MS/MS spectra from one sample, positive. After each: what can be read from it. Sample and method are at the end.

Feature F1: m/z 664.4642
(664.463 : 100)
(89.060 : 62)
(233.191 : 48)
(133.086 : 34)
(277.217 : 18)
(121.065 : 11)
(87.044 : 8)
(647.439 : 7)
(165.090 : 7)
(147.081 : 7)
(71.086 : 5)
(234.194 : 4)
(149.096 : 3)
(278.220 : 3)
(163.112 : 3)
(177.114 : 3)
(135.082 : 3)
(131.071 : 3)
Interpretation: Likely formula C34H62O11 ([M+NH4]+, ion C34H66NO11+). Estimated probability 0.97. Retention time: 593 s.
Structure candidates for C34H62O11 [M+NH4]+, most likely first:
Oxtoxynol-10, CC(C)(C)CC(C)(C)c1ccc(OCCOCCOCCOCCOCCOCCOCCOCCOCCOCCO)cc1 48%
CCCCCCCCc1ccc(OCCOCCOCCOCCOCCOCCOCCOCCOCCOCCO)cc1 10%
not listed 42%
Fragment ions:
664.463 C34H66NO11+ (precursor)
647.439 C34H63O11+ loss of NH3
277.217 C18H29O2+
233.191 C16H25O+
165.090 C10H13O2+
163.112 C11H15O+
149.096 C10H13O+
147.081 C10H11O+
133.086 C6H13O3+
121.065 C8H9O+
89.060 C4H9O2+
87.044 C4H7O2+
71.086 C5H11+

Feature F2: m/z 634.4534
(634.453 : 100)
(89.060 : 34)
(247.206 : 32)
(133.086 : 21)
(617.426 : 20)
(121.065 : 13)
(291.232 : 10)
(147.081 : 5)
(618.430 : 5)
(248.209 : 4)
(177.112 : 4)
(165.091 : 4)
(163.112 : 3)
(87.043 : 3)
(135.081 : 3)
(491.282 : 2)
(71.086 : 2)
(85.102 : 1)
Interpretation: Level 3: C33H60O10 | [M+NH4]+ | Nonoxynol-9 or isomer | O(CCOCCOCCOCCO)CCOCCOCCOCCOCCOc1ccc(CCCCCCCCC)cc1. Compound class: Phenol ethers. Retention time: 606 s.
Fragment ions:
634.453 C33H64NO10+ (precursor)
617.426 C33H61O10+ loss of NH3
291.232 C19H31O2+
247.206 C17H27O+
177.112 C8H17O4+
165.091 C10H13O2+
163.112 C11H15O+
147.081 C10H11O+
135.081 C9H11O+
133.086 C6H13O3+
121.065 C8H9O+
89.060 C4H9O2+
87.043 C4H7O2+
85.102 C6H13+
71.086 C5H11+

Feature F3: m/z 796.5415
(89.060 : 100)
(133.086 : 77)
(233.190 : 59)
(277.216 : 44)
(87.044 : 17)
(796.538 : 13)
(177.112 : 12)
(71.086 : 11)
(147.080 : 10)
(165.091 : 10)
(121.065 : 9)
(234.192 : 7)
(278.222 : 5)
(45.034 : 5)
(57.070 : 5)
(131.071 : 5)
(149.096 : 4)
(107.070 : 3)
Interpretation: Likely formula C40H74O14 ([M+NH4]+, ion C40H78NO14+). Class: Benzene and substituted derivatives. Estimated probability 0.95. Retention time: 590 s.
Structure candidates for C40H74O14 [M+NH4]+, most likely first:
Triton X-100.13, CC(C)(C)CC(C)(C)c1ccc(OCCOCCOCCOCCOCCOCCOCCOCCOCCOCCOCCOCCOCCO)cc1 48%
CCCCCCCCc1ccc(OCCOCCOCCOCCOCCOCCOCCOCCOCCOCCOCCOCCOCCO)cc1 15%
not listed 37%
Fragment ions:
796.538 C40H78NO14+ (precursor)
277.216 C18H29O2+
233.190 C16H25O+
177.112 C8H17O4+
165.091 C10H13O2+
147.080 C10H11O+
133.086 C6H13O3+
121.065 C8H9O+
89.060 C4H9O2+
87.044 C4H7O2+
71.086 C5H11+
57.070 C4H9+
45.034 C2H5O+

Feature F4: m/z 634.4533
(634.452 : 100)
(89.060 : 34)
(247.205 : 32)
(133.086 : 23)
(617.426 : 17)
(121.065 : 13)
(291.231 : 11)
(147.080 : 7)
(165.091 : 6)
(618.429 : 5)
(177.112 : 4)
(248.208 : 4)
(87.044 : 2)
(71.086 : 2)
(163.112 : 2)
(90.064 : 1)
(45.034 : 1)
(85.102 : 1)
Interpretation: Tentative: Nonoxynol-9 (C33H60O10, [M+NH4]+), O(CCOCCOCCOCCO)CCOCCOCCOCCOCCOc1ccc(CCCCCCCCC)cc1, or a close isomer. Belongs to Benzenoids / Phenol ethers. Retention time: 604 s.
Fragment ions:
634.452 C33H64NO10+ (precursor)
617.426 C33H61O10+ loss of NH3
291.231 C19H31O2+
247.205 C17H27O+
177.112 C8H17O4+
165.091 C10H13O2+
163.112 C11H15O+
147.080 C10H11O+
133.086 C6H13O3+
121.065 C8H9O+
89.060 C4H9O2+
87.044 C4H7O2+
85.102 C6H13+
71.086 C5H11+

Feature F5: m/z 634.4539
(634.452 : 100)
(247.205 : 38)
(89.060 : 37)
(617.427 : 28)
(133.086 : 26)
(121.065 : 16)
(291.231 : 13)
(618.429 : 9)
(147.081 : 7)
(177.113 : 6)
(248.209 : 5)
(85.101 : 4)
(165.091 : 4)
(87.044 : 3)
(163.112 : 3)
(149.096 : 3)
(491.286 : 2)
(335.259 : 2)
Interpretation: Level 3: C33H60O10 | [M+NH4]+ | Nonoxynol-9 or isomer | C(COCCOCCOCCOCCOCCOCCOCCOCCO)Oc1ccc(CCCCCCCCC)cc1. (Benzenoids / Phenol ethers). Retention time: 609 s.
Fragment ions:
634.452 C33H64NO10+ (precursor)
617.427 C33H61O10+ loss of NH3
491.286 C24H43O10+
335.259 C21H35O3+
291.231 C19H31O2+
247.205 C17H27O+
177.113 C8H17O4+
165.091 C10H13O2+
163.112 C11H15O+
149.096 C10H13O+
147.081 C10H11O+
133.086 C6H13O3+
121.065 C8H9O+
89.060 C4H9O2+
87.044 C4H7O2+
85.101 C6H13+

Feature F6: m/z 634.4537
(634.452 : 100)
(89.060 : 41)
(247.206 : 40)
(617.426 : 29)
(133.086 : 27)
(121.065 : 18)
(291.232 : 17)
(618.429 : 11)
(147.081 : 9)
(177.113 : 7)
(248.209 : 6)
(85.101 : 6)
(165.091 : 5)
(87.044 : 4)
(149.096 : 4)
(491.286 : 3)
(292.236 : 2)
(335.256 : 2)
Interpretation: C33H60O10, [M+NH4]+: Nonoxynol-9 or an isomer (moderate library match). CCCCCCCCCc1ccc(OCCOCCOCCOCCOCCOCCOCCOCCOCCO)cc1. (Phenol ethers). Retention time: 609 s.
Fragment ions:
634.452 C33H64NO10+ (precursor)
617.426 C33H61O10+ loss of NH3
491.286 C24H43O10+
291.232 C19H31O2+
247.206 C17H27O+
177.113 C8H17O4+
165.091 C10H13O2+
149.096 C10H13O+
147.081 C10H11O+
133.086 C6H13O3+
121.065 C8H9O+
89.060 C4H9O2+
87.044 C4H7O2+
85.101 C6H13+

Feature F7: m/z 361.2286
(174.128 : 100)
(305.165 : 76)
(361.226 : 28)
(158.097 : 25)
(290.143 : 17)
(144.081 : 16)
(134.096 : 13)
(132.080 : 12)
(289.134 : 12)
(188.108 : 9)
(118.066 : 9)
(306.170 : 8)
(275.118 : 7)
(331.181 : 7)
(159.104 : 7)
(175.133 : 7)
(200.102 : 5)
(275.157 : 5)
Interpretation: Composition C24H29N2O+; not identified further. Estimated probability 0.97. Retention time: 584 s.
Fragment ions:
361.226 C24H29N2O+ (precursor)
331.181 C22H23N2O+ loss of C2H6
305.165 C20H21N2O+ loss of C4H8
290.143 C19H18N2O+•
289.134 C19H17N2O+ loss of C5H12
275.118 C18H15N2O+ loss of C6H14
174.128 C12H16N+
158.097 C11H12N+
144.081 C10H10N+
134.096 C9H12N+
132.080 C9H10N+
118.066 C8H8N+

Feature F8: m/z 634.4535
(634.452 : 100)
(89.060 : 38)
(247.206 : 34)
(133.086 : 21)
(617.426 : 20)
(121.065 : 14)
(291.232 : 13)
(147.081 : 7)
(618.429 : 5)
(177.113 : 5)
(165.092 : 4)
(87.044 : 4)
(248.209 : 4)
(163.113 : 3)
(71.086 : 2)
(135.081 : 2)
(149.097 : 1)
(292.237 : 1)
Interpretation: C33H60O10, [M+NH4]+: Nonoxynol-9 or an isomer (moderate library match). C(COCCOCCOCCOCCOCCOCCOCCOc1ccc(CCCCCCCCC)cc1)OCCO. Compound class: Benzenoids > Phenol ethers. Retention time: 605 s.
Fragment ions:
634.452 C33H64NO10+ (precursor)
617.426 C33H61O10+ loss of NH3
291.232 C19H31O2+
247.206 C17H27O+
177.113 C8H17O4+
163.113 C11H15O+
149.097 C10H13O+
147.081 C10H11O+
135.081 C9H11O+
133.086 C6H13O3+
121.065 C8H9O+
89.060 C4H9O2+
87.044 C4H7O2+
71.086 C5H11+

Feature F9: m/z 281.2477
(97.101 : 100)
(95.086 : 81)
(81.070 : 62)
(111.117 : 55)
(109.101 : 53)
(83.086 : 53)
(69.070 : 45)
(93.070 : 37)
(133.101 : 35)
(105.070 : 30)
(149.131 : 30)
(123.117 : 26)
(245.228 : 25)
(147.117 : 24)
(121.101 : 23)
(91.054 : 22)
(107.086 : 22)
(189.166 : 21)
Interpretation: Composition C18H33O2+; not identified further. Class: Fatty Acyls. Estimated probability 1.00. Retention time: 586 s.
Fragment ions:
147.117 C11H15+
133.101 C10H13+
123.117 C9H15+
121.101 C9H13+
111.117 C8H15+
109.101 C8H13+
107.086 C8H11+
105.070 C8H9+
97.101 C7H13+
95.086 C7H11+
93.070 C7H9+
91.054 C7H7+
83.086 C6H11+
81.070 C6H9+
69.070 C5H9+

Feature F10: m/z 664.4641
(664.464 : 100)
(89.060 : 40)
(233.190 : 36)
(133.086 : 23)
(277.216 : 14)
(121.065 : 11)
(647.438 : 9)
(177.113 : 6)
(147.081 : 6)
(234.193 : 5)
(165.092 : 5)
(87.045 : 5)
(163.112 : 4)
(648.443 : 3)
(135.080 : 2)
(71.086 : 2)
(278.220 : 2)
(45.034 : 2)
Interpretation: Likely formula C34H62O11 ([M+NH4]+, ion C34H66NO11+). Estimated probability 0.97. Retention time: 591 s.
Structure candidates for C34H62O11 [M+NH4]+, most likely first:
Oxtoxynol-10, CC(C)(C)CC(C)(C)c1ccc(OCCOCCOCCOCCOCCOCCOCCOCCOCCOCCO)cc1 48%
CCCCCCCCc1ccc(OCCOCCOCCOCCOCCOCCOCCOCCOCCOCCO)cc1 10%
not listed 42%
Fragment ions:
664.464 C34H66NO11+ (precursor)
647.438 C34H63O11+ loss of NH3
277.216 C18H29O2+
233.190 C16H25O+
163.112 C11H15O+
147.081 C10H11O+
135.080 C9H11O+
133.086 C6H13O3+
121.065 C8H9O+
89.060 C4H9O2+
87.045 C4H7O2+
71.086 C5H11+

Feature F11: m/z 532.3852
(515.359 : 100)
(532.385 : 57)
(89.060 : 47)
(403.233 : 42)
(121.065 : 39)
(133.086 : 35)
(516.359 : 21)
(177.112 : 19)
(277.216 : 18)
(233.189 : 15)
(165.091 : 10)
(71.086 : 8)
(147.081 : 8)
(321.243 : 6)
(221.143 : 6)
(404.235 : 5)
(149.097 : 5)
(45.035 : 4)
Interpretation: Likely formula C28H50O8 ([M+NH4]+, ion C28H54NO8+). Estimated probability 0.93. Retention time: 598 s.
Structure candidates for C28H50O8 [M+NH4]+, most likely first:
CC(C)(C)CC(C)(C)c1ccc(OCCOCCOCCOCCOCCOCCOCCO)cc1 52%
CCCCCCCCc1ccc(OCCOCCOCCOCCOCCOCCOCCO)cc1 10%
CCCCCC(C)(C)c1ccc(OCCOCCOCCOCCOCCOCCOCCO)cc1 5%
not listed 33%
Fragment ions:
532.385 C28H54NO8+ (precursor)
515.359 C28H51O8+ loss of NH3
403.233 C20H35O8+
277.216 C18H29O2+
233.189 C16H25O+
165.091 C10H13O2+
149.097 C10H13O+
121.065 C8H9O+
71.086 C5H11+

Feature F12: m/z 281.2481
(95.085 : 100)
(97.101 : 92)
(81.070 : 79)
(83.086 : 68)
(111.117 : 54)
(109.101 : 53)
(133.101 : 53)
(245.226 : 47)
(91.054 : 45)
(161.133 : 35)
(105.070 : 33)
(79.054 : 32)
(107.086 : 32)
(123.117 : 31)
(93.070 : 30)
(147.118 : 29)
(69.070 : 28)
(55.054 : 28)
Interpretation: Composition C18H33O2+; not identified further. Class: Fatty Acyls. Estimated probability 1.00. Retention time: 584 s.
Fragment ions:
245.226 C18H29+ loss of 2 H2O
133.101 C10H13+
123.117 C9H15+
111.117 C8H15+
109.101 C8H13+
107.086 C8H11+
105.070 C8H9+
97.101 C7H13+
95.085 C7H11+
93.070 C7H9+
91.054 C7H7+
83.086 C6H11+
81.070 C6H9+
79.054 C6H7+
69.070 C5H9+
55.054 C4H7+

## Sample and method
Source: Streptomyces sp. BRA-346
Acquired on: ESI-qQTOF Impact II
Extract: ethyl acetate crude extract
Medium: A1
Method: positive mode UPLC-MS/MS
Title: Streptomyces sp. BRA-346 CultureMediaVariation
